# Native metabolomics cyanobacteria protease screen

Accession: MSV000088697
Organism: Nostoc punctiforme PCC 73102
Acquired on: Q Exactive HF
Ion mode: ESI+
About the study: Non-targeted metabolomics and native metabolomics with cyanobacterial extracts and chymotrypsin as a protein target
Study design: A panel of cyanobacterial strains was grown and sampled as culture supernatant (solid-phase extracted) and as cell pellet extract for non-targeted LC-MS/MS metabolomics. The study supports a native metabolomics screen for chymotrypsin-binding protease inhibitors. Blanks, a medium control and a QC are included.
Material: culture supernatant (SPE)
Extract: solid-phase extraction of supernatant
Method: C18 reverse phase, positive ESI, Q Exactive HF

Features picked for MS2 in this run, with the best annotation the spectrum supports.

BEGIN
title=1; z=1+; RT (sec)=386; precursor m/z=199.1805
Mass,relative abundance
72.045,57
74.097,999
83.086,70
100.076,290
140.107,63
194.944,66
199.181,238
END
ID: Ion C11H23N2O+, likely [M+H]+ of C11H22N2O; structure open. Class: Organic carbonic acids and derivatives.
Chance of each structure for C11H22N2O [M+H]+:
- 0.20 3-cyclohexyl-1,1-diethylurea, CCN(CC)C(=O)NC1CCCCC1
- 0.80 other
Peak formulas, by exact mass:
- 72.045: C3H6NO+
- 74.097: C4H12N+
- 83.086: C6H11+
- 100.076: C5H10NO+
- 140.107: C8H14NO+
- 199.181: C11H23N2O+ precursor

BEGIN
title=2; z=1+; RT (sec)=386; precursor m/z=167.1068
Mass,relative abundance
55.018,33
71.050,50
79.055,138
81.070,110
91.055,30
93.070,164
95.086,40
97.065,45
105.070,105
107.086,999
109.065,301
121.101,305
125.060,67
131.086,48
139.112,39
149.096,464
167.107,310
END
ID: Composition C10H15O2+; not identified further.
Peak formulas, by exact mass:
- 71.050: C4H7O+
- 79.055: C6H7+
- 81.070: C6H9+
- 93.070: C7H9+
- 97.065: C6H9O+
- 105.070: C8H9+
- 107.086: C8H11+
- 109.065: C7H9O+
- 121.101: C9H13+
- 125.060: C7H9O2+
- 131.086: C10H11+
- 149.096: C10H13O+
- 167.107: C10H15O2+ precursor

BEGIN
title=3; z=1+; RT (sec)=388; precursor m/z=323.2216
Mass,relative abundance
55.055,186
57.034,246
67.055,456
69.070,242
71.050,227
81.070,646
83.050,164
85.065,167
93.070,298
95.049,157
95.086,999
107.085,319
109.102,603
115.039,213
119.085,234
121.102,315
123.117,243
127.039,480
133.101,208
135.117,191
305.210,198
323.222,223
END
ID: Composition C19H31O4+; not identified further.
Peak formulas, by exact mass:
- 55.055: C4H7+
- 57.034: C3H5O+
- 67.055: C5H7+
- 69.070: C5H9+
- 71.050: C4H7O+
- 81.070: C6H9+
- 83.050: C5H7O+
- 85.065: C5H9O+
- 93.070: C7H9+
- 95.049: C6H7O+
- 95.086: C7H11+
- 107.085: C8H11+
- 109.102: C8H13+
- 115.039: C5H7O3+
- 119.085: C9H11+
- 121.102: C9H13+
- 123.117: C9H15+
- 127.039: C6H7O3+
- 133.101: C10H13+
- 135.117: C10H15+
- 323.222: C19H31O4+ precursor

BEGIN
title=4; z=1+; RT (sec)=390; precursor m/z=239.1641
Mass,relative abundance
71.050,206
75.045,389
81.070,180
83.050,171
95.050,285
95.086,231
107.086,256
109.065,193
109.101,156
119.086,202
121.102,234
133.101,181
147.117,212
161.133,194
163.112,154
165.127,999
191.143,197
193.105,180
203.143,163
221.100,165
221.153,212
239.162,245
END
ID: Composition C14H23O3+; not identified further.
Peak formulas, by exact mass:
- 71.050: C4H7O+
- 75.045: C3H7O2+
- 81.070: C6H9+
- 83.050: C5H7O+
- 95.050: C6H7O+
- 95.086: C7H11+
- 107.086: C8H11+
- 109.065: C7H9O+
- 109.101: C8H13+
- 119.086: C9H11+
- 121.102: C9H13+
- 133.101: C10H13+
- 147.117: C11H15+
- 161.133: C12H17+
- 163.112: C11H15O+
- 165.127: C11H17O+
- 191.143: C13H19O+
- 203.143: C14H19O+
- 239.162: C14H23O3+ precursor

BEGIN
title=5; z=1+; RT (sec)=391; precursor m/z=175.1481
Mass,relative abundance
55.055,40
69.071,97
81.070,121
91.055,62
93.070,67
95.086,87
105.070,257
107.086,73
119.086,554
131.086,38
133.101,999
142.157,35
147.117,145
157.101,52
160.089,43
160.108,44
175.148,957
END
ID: Composition C13H19+; not identified further.
Chance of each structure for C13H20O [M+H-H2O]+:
- 0.12 2,5,5-trimethyl-1,3,6,7-tetrahydronaphthalen-2-ol, CC1(O)CC=C2C(=CCCC2(C)C)C1
- 0.03 CC1=CC2=CC(O)CC(C)(C)C2CC1 (in silico)
- 0.85 other
Peak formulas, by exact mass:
- 55.055: C4H7+
- 69.071: C5H9+
- 81.070: C6H9+
- 91.055: C7H7+
- 93.070: C7H9+
- 95.086: C7H11+
- 105.070: C8H9+
- 107.086: C8H11+
- 119.086: C9H11+
- 133.101: C10H13+
- 147.117: C11H15+
- 175.148: C13H19+ precursor

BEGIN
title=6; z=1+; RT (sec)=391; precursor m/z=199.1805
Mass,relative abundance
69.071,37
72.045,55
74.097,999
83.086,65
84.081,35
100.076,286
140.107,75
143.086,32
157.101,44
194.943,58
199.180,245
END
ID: Ion C11H23N2O+, likely [M+H]+ of C11H22N2O; structure open. Class: Organic carbonic acids and derivatives.
Chance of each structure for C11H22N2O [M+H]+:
- 0.20 3-cyclohexyl-1,1-diethylurea, CCN(CC)C(=O)NC1CCCCC1
- 0.80 other
Peak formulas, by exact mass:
- 72.045: C3H6NO+
- 74.097: C4H12N+
- 83.086: C6H11+
- 100.076: C5H10NO+
- 140.107: C8H14NO+
- 199.180: C11H23N2O+ precursor

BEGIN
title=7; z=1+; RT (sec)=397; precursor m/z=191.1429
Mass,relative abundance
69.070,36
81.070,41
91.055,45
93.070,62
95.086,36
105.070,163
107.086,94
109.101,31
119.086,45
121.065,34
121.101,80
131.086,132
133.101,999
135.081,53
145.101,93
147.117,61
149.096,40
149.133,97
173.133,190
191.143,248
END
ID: Composition C13H19O+; not identified further.
Peak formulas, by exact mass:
- 81.070: C6H9+
- 91.055: C7H7+
- 93.070: C7H9+
- 105.070: C8H9+
- 107.086: C8H11+
- 119.086: C9H11+
- 121.101: C9H13+
- 131.086: C10H11+
- 133.101: C10H13+
- 135.081: C9H11O+
- 145.101: C11H13+
- 147.117: C11H15+
- 149.133: C11H17+
- 173.133: C13H17+
- 191.143: C13H19O+ precursor

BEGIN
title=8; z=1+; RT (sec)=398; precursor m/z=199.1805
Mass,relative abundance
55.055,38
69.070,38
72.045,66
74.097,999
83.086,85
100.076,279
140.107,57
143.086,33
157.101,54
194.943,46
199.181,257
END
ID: Ion C11H23N2O+, likely [M+H]+ of C11H22N2O; structure open. Class: Organic carbonic acids and derivatives.
Chance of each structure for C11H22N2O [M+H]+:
- 0.20 3-cyclohexyl-1,1-diethylurea, CCN(CC)C(=O)NC1CCCCC1
- 0.80 other
Peak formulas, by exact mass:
- 72.045: C3H6NO+
- 74.097: C4H12N+
- 83.086: C6H11+
- 100.076: C5H10NO+
- 140.107: C8H14NO+
- 199.181: C11H23N2O+ precursor

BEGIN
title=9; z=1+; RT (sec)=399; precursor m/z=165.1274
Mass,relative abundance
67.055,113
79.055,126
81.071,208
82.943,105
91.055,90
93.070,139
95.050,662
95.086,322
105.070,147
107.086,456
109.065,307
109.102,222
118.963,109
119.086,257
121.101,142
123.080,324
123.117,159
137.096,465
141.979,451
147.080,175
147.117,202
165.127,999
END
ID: Composition C11H17O+; not identified further.
Peak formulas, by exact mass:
- 67.055: C5H7+
- 79.055: C6H7+
- 81.071: C6H9+
- 91.055: C7H7+
- 93.070: C7H9+
- 95.050: C6H7O+
- 95.086: C7H11+
- 105.070: C8H9+
- 107.086: C8H11+
- 109.065: C7H9O+
- 109.102: C8H13+
- 119.086: C9H11+
- 121.101: C9H13+
- 123.080: C8H11O+
- 123.117: C9H15+
- 137.096: C9H13O+
- 147.117: C11H15+
- 165.127: C11H17O+ precursor

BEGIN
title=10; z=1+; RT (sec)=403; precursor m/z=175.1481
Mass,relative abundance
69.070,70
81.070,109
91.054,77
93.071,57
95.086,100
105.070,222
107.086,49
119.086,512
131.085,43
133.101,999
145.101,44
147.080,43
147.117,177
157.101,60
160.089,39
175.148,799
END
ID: Composition C13H19+; not identified further.
Chance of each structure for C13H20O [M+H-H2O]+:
- 0.12 2,5,5-trimethyl-1,3,6,7-tetrahydronaphthalen-2-ol, CC1(O)CC=C2C(=CCCC2(C)C)C1
- 0.03 CC1=CC2=CC(O)CC(C)(C)C2CC1 (in silico)
- 0.85 other
Peak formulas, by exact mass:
- 69.070: C5H9+
- 81.070: C6H9+
- 91.054: C7H7+
- 93.071: C7H9+
- 95.086: C7H11+
- 105.070: C8H9+
- 107.086: C8H11+
- 119.086: C9H11+
- 133.101: C10H13+
- 145.101: C11H13+
- 147.117: C11H15+
- 175.148: C13H19+ precursor

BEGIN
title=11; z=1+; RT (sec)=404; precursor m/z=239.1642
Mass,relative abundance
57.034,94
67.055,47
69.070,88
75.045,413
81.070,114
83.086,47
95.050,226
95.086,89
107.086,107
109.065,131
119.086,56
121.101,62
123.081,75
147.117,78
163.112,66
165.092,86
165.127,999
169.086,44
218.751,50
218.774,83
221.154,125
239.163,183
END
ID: Composition C14H23O3+; not identified further.
Peak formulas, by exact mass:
- 57.034: C3H5O+
- 67.055: C5H7+
- 69.070: C5H9+
- 75.045: C3H7O2+
- 81.070: C6H9+
- 83.086: C6H11+
- 95.050: C6H7O+
- 95.086: C7H11+
- 107.086: C8H11+
- 109.065: C7H9O+
- 119.086: C9H11+
- 121.101: C9H13+
- 123.081: C8H11O+
- 147.117: C11H15+
- 163.112: C11H15O+
- 165.092: C10H13O2+
- 165.127: C11H17O+
- 169.086: C9H13O3+
- 221.154: C14H21O2+
- 239.163: C14H23O3+ precursor

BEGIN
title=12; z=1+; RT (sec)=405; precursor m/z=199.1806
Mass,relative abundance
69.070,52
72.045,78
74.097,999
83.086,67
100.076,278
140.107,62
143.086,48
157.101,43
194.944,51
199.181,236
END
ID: Ion C11H23N2O+, likely [M+H]+ of C11H22N2O; structure open. Class: Organic carbonic acids and derivatives.
Chance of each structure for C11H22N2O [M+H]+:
- 0.20 3-cyclohexyl-1,1-diethylurea, CCN(CC)C(=O)NC1CCCCC1
- 0.80 other
Peak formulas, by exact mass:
- 69.070: C5H9+
- 72.045: C3H6NO+
- 74.097: C4H12N+
- 83.086: C6H11+
- 100.076: C5H10NO+
- 140.107: C8H14NO+
- 199.181: C11H23N2O+ precursor

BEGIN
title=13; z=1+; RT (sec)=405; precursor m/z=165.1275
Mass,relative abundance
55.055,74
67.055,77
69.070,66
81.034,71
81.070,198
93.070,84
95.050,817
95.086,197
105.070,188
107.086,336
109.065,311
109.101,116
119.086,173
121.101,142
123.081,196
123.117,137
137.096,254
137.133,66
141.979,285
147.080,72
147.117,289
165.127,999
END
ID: Composition C11H17O+; not identified further.
Peak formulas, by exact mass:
- 55.055: C4H7+
- 67.055: C5H7+
- 69.070: C5H9+
- 81.034: C5H5O+
- 81.070: C6H9+
- 93.070: C7H9+
- 95.050: C6H7O+
- 95.086: C7H11+
- 105.070: C8H9+
- 107.086: C8H11+
- 109.065: C7H9O+
- 109.101: C8H13+
- 119.086: C9H11+
- 121.101: C9H13+
- 123.081: C8H11O+
- 123.117: C9H15+
- 137.096: C9H13O+
- 137.133: C10H17+
- 147.117: C11H15+
- 165.127: C11H17O+ precursor

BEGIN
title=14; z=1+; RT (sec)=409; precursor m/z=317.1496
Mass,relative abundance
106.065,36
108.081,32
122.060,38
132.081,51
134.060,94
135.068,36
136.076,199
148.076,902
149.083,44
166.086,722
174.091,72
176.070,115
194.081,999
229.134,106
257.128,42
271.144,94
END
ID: Ion C17H21N2O4+, likely [M+H]+ of C17H20N2O4; structure open.
Chance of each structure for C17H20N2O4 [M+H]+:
- 0.13 Cc1c(C=O)[nH]c(Cc2[nH]c(C=O)c(C)c2CCC(=O)O)c1C (in silico)
- 0.03 Cc1c(C=O)[nH]c(Cc2[nH]c(C=O)c(CCC(=O)O)c2C)c1C (in silico)
- 0.84 other
Peak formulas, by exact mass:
- 132.081: C9H10N+
- 134.060: C8H8NO+
- 136.076: C8H10NO+
- 148.076: C9H10NO+
- 166.086: C9H12NO2+
- 174.091: C11H12NO+
- 176.070: C10H10NO2+
- 194.081: C10H12NO3+
- 229.134: C14H17N2O+
- 271.144: C16H19N2O2+

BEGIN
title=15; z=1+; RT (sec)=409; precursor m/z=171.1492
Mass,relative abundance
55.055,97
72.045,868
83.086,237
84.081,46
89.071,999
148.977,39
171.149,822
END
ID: Ion C9H19N2O+, likely [M+H]+ of C9H18N2O; structure open.
Chance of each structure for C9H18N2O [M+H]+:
- 0.28 3-Cyclohexyl-1,1-dimethylurea, CN(C)C(=O)NC1CCCCC1
- 0.72 other
Peak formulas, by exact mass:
- 55.055: C4H7+
- 72.045: C3H6NO+
- 83.086: C6H11+
- 84.081: C5H10N+
- 89.071: C3H9N2O+
- 171.149: C9H19N2O+ precursor

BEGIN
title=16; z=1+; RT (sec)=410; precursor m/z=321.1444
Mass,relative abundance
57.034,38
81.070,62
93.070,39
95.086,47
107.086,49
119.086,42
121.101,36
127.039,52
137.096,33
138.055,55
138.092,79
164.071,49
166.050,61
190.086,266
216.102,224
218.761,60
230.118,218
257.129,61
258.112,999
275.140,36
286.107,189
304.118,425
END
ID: Composition C16H21N2O5+; not identified further.
Peak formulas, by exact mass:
- 81.070: C6H9+
- 95.086: C7H11+
- 107.086: C8H11+
- 119.086: C9H11+
- 127.039: C6H7O3+
- 138.055: C7H8NO2+
- 138.092: C8H12NO+
- 164.071: C9H10NO2+
- 166.050: C8H8NO3+
- 190.086: C11H12NO2+
- 216.102: C13H14NO2+
- 230.118: C14H16NO2+
- 257.129: C15H17N2O2+
- 258.112: C15H16NO3+
- 304.118: C16H18NO5+

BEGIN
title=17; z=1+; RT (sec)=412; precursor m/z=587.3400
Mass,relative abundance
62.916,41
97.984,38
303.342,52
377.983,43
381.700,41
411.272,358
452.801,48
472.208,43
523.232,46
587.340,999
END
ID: No confident match or formula.

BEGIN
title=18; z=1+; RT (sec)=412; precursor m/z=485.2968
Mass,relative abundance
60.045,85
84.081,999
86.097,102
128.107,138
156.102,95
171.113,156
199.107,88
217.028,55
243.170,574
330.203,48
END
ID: Ion C23H41N4O7+, likely [M+H]+ of C23H40N4O7; structure open. Class: Carboxylic acids and derivatives. Another ion of the same compound would help confirm this.
Peak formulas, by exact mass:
- 60.045: C2H6NO+
- 84.081: C5H10N+
- 86.097: C5H12N+
- 128.107: C7H14NO+
- 156.102: C8H14NO2+
- 171.113: C8H15N2O2+
- 199.107: C9H15N2O3+
- 243.170: C12H23N2O3+
- 330.203: C15H28N3O5+

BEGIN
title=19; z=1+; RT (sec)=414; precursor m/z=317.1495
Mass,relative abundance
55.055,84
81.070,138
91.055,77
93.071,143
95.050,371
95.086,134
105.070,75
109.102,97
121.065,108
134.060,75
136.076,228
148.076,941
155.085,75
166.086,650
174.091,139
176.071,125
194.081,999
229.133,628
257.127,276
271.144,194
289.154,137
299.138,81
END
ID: Composition C17H21N2O4+; not identified further.
Peak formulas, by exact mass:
- 55.055: C4H7+
- 81.070: C6H9+
- 91.055: C7H7+
- 93.071: C7H9+
- 95.050: C6H7O+
- 95.086: C7H11+
- 105.070: C8H9+
- 109.102: C8H13+
- 121.065: C8H9O+
- 134.060: C8H8NO+
- 136.076: C8H10NO+
- 148.076: C9H10NO+
- 166.086: C9H12NO2+
- 174.091: C11H12NO+
- 176.071: C10H10NO2+
- 194.081: C10H12NO3+
- 229.133: C14H17N2O+
- 271.144: C16H19N2O2+

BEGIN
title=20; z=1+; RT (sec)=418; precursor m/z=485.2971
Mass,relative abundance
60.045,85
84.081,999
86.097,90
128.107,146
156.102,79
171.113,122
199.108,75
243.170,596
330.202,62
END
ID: Ion C23H41N4O7+, likely [M+H]+ of C23H40N4O7; structure open. Class: Carboxylic acids and derivatives. Another ion of the same compound would help confirm this.
Peak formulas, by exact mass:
- 60.045: C2H6NO+
- 84.081: C5H10N+
- 86.097: C5H12N+
- 128.107: C7H14NO+
- 156.102: C8H14NO2+
- 171.113: C8H15N2O2+
- 199.108: C9H15N2O3+
- 243.170: C12H23N2O3+

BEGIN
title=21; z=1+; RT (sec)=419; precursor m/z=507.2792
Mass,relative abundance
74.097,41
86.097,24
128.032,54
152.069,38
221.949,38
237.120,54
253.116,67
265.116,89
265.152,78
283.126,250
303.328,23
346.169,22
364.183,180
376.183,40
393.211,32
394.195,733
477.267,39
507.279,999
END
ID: Ion C23H40N4NaO7+, likely [M+Na]+ of C23H40N4O7; structure open. Class: Carboxylic acids and derivatives.
Peak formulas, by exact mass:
- 74.097: C4H12N+
- 128.032: C3H7NNaO3+
- 152.069: C6H11NNaO2+
- 237.120: C7H17N4O5+
- 253.116: C10H18N2NaO4+
- 265.116: C11H18N2NaO4+
- 283.126: C8H19N4O7+
- 393.211: C17H30N4NaO5+
- 394.195: C17H29N3NaO6+
- 507.279: C23H40N4NaO7+ precursor

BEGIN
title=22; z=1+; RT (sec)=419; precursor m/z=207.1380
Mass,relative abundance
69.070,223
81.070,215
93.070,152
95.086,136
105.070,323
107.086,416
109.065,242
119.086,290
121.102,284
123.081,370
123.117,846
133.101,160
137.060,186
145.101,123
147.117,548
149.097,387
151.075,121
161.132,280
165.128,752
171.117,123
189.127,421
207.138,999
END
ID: Composition C13H19O2+; not identified further.
Chance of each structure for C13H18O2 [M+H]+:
- 0.11 4-Oxo-b-ionone, CC(=O)C=CC1=C(C)C(=O)CCC1(C)C
- 0.06 3,5,5-trimethyl-4-[(E)-3-oxobut-1-enyl]cyclohex-2-en-1-one, CC(=O)C=CC1C(C)=CC(=O)CC1(C)C
- 0.83 other
Peak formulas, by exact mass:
- 69.070: C5H9+
- 81.070: C6H9+
- 93.070: C7H9+
- 95.086: C7H11+
- 105.070: C8H9+
- 107.086: C8H11+
- 109.065: C7H9O+
- 119.086: C9H11+
- 121.102: C9H13+
- 123.081: C8H11O+
- 123.117: C9H15+
- 133.101: C10H13+
- 137.060: C8H9O2+
- 145.101: C11H13+
- 147.117: C11H15+
- 149.097: C10H13O+
- 151.075: C9H11O2+
- 161.132: C12H17+
- 165.128: C11H17O+
- 171.117: C13H15+
- 189.127: C13H17O+
- 207.138: C13H19O2+ precursor

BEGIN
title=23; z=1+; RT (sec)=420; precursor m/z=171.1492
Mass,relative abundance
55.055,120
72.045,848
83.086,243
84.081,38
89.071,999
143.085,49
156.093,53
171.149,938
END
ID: Ion C9H19N2O+, likely [M+H]+ of C9H18N2O; structure open.
Chance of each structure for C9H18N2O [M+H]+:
- 0.28 3-Cyclohexyl-1,1-dimethylurea, CN(C)C(=O)NC1CCCCC1
- 0.72 other
Peak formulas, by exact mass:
- 55.055: C4H7+
- 72.045: C3H6NO+
- 83.086: C6H11+
- 89.071: C3H9N2O+
- 171.149: C9H19N2O+ precursor

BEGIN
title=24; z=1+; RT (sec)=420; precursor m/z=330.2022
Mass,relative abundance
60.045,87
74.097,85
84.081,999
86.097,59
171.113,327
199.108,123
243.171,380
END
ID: Ion C15H28N3O5+, likely [M+H]+ of C15H27N3O5; structure open.
Peak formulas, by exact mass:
- 60.045: C2H6NO+
- 74.097: C4H12N+
- 84.081: C5H10N+
- 86.097: C5H12N+
- 171.113: C8H15N2O2+
- 199.108: C9H15N2O3+
- 243.171: C12H23N2O3+

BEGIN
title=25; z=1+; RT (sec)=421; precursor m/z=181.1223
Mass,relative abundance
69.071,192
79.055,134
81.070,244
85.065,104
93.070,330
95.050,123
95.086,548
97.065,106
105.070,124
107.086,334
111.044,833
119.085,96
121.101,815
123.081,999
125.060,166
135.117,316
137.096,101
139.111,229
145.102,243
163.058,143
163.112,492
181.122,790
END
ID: Composition C11H17O2+; not identified further.
Peak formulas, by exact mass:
- 69.071: C5H9+
- 79.055: C6H7+
- 81.070: C6H9+
- 85.065: C5H9O+
- 93.070: C7H9+
- 95.050: C6H7O+
- 95.086: C7H11+
- 97.065: C6H9O+
- 105.070: C8H9+
- 107.086: C8H11+
- 111.044: C6H7O2+
- 119.085: C9H11+
- 121.101: C9H13+
- 123.081: C8H11O+
- 125.060: C7H9O2+
- 135.117: C10H15+
- 137.096: C9H13O+
- 139.111: C9H15O+
- 145.102: C11H13+
- 163.112: C11H15O+
- 181.122: C11H17O2+ precursor
